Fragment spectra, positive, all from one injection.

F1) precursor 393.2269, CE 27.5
67.055 20 C5H7+
81.071 20 C6H9+
91.055 16 C7H7+
93.070 26 C7H9+
95.086 17 C7H11+
107.086 22 C8H11+
121.101 44 C9H13+
127.039 59 C6H7O3+
135.117 22 C10H15+
139.039 21 C7H7O3+
153.018 100 C7H5O4+
249.185 99 C16H25O2+ (loss of C6H8O4)
375.216 24 C22H31O5+ (loss of H2O)
393.226 20 precursor
Annotation?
Ion formula C22H33O6+; adduct and structure open.

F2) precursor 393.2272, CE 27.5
93.070 80 C7H9+
105.034 10 C7H5O+
105.070 19 C8H9+
107.086 13 C8H11+
119.086 17 C9H11+
133.101 10 C10H13+
143.085 11 C11H11+
145.101 12 C11H13+
157.101 13 C12H13+
183.116 13 C14H15+
315.196 26 C20H27O3+ (loss of C2H6O3)
333.207 13 C20H29O4+ (loss of C2H4O2)
375.216 100 C22H31O5+ (loss of H2O)
393.227 30 precursor
Best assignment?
Ion formula C22H33O6+; adduct and structure open.

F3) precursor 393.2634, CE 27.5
67.055 41 C5H7+
79.055 41 C6H7+
81.070 52 C6H9+
91.055 32 C7H7+
93.070 52 C7H9+
95.086 45 C7H11+
105.070 26 C8H9+
117.070 21 C9H9+
131.086 27 C10H11+
133.101 25 C10H13+
145.101 26 C11H13+
159.117 32 C12H15+
253.086 24
393.263 100 precursor
Identity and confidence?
Level 3: related to the [M+H]+ ion of 4-acetyloxy-8-(3-oxo-2-pent-2-enylcyclopenten-1-yl)octanoic acid, CCC=CCC1=C(CCCCC(CCC(=O)O)OC(C)=O)CCC1=O, with +C3H6 (+42.0470 Da). Formula C23H36O5, [M+H]+. The formula is firmer than the structure.

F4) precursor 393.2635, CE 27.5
67.055 24 C5H7+
69.071 20 C5H9+
71.086 31 C5H11+
81.071 14 C6H9+
91.055 43 C7H7+
93.070 17 C7H9+
99.081 14 C6H11O+
105.070 20 C8H9+
117.070 14 C9H9+
119.086 46 C9H11+
133.101 35 C10H13+
161.096 22 C11H13O+
301.215 18
393.263 100 precursor
Which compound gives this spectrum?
Ion formula C23H37O5+; adduct and structure open.

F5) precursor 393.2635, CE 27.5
67.055 21 C5H7+
69.071 15 C5H9+
71.086 38 C5H11+
79.055 17 C6H7+
81.071 14 C6H9+
91.055 37 C7H7+
93.070 14 C7H9+
99.081 23 C6H11O+
105.070 16 C8H9+
119.086 33 C9H11+
133.101 39 C10H13+
161.096 25 C11H13O+
301.216 18 C20H29O2+ (loss of C3H8O3)
393.263 100 precursor
What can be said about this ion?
Ion formula C23H37O5+; adduct and structure open.

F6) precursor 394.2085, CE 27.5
127.112 7 C8H15O+
136.062 35 C5H6N5+
262.166 100 C13H20N5O+ (loss of C5H8O4)
394.208 51 precursor
What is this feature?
Likely formula C18H27N5O5 ([M+H]+, ion C18H28N5O5+). Class: Purine nucleosides.
Candidates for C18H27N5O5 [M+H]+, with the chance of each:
  OCC1OC(n2cnc3c(NC4CCCCCCC4O)ncnc32)C(O)C1O 47%
  CCCCCCCC(=O)Nc1ncnc2c1ncn2C1OC(CO)C(O)C1O 5%
  other 48%

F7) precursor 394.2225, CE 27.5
107.050 5 C7H7O+
135.081 100 C9H11O+
209.117 88 C12H17O3+ from *C(C)(C)c1ccc(OCC(O)CO)cc1
377.195 5 C21H29O6+ (loss of NH3)
394.223 4 precursor
Identity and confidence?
C21H28O6, seen as [M+NH4]+; assigned to Bisphenol A bis(2,3-dihydroxypropyl) ether, CC(C)(c1ccc(OCC(O)CO)cc1)c1ccc(OCC(O)CO)cc1. Class: Benzene and substituted derivatives.
Candidates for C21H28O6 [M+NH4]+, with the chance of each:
  Bisphenol A bis(2,3-dihydroxypropyl) ether, CC(C)(c1ccc(OCC(O)CO)cc1)c1ccc(OCC(O)CO)cc1 93%
  other 7%

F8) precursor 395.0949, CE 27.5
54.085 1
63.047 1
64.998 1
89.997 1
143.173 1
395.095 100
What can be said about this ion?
Unassigned.

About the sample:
Study organism: Taxus wallichiana var. chinensis
Instrument: Q Exactive
Title: Reference metabolome of Taxus wallichiana var. chinensis, several tissues, redundant spectra removed
